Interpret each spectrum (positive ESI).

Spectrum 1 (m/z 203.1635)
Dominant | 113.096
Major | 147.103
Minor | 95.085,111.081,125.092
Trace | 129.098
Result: C11H23O3+; most likely C11H22O3 as [M+H]+. No structure assigned. RT 6.2 min.
Peaks:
95.085 C7H11+
111.081 C7H11O+ loss of C4H12O2
113.096 C7H13O+ loss of C4H10O2

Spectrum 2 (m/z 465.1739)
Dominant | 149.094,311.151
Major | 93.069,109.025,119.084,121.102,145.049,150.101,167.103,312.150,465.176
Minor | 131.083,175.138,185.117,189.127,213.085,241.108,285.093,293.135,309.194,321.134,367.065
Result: Ion formula C23H29O10+; adduct and structure open. RT 3.3 min.
Peaks:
93.069 C7H9+
119.084 C9H11+
121.102 C9H13+
145.049 C6H9O4+
149.094 C10H13O+
185.117 C10H17O3+
189.127 C13H17O+
241.108 C12H17O5+
293.135 C16H21O5+
311.151 C16H23O6+
321.134 C17H21O6+
367.065 C16H15O10+ loss of C7H14
465.176 precursor

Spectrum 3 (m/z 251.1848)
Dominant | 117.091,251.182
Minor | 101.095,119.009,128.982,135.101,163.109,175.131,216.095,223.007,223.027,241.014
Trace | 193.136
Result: C12H27O5+; most likely C12H26O5 as [M+H]+. No structure assigned. Likely class: Organooxygen compounds. RT 2.4 min.
Possible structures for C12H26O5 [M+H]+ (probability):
29% CC(O)COCC(C)OC(C)COCC(C)O
18% Tetrapropylene glycol, CC(O)COC(C)COC(C)COC(C)CO
17% CC(O)COC(C)COCC(C)OCC(C)O
9% 1-[2-[2-(2-hydroxypropoxy)propoxy]propoxy]propan-2-ol, CC(O)COCC(C)OCC(C)OCC(C)O
9% 3-[3-[3-(3-hydroxypropoxy)propoxy]propoxy]propan-1-ol, OCCCOCCCOCCCOCCCO
18% none of these
Peaks:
101.095 C6H13O+
117.091 C6H13O2+
135.101 C6H15O3+
175.131 C9H19O3+ loss of C3H8O2
251.182 precursor

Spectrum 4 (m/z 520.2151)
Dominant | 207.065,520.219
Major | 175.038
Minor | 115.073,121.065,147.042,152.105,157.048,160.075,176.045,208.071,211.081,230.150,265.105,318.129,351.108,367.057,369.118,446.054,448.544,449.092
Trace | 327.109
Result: Ion formula C26H34NO10+; adduct and structure open. RT 2.2 min.
Peaks:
115.073 C6H11O2+
121.065 C8H9O+
147.042 C9H7O2+
157.048 C7H9O4+
160.075 C10H10NO+
175.038 C10H7O3+
207.065 C11H11O4+
211.081 C7H15O7+
265.105 C14H17O5+
351.108 C17H19O8+
369.118 C17H21O9+
520.219 precursor

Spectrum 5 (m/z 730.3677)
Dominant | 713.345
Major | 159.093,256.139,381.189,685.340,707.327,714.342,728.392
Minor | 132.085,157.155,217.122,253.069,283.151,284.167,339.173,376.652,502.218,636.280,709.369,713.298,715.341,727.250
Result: Ion formula C37H48N9O7+; adduct and structure open. Another ion of the same compound would help confirm this. RT 4.0 min.
Peaks:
217.122 C14H17O2+
685.340 C36H45N8O6+ loss of CH3NO
713.345 C37H45N8O7+ loss of NH3

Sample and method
Source: Citrus sinensis
Mass spectrometer: maXis 4G
Study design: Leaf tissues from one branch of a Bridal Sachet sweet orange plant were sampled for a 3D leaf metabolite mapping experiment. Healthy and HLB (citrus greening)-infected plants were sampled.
Extract: ethanol (100%)
Material: leaf
Title: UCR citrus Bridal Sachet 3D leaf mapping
Tags: citrus, orange, HLB, greening, leaf
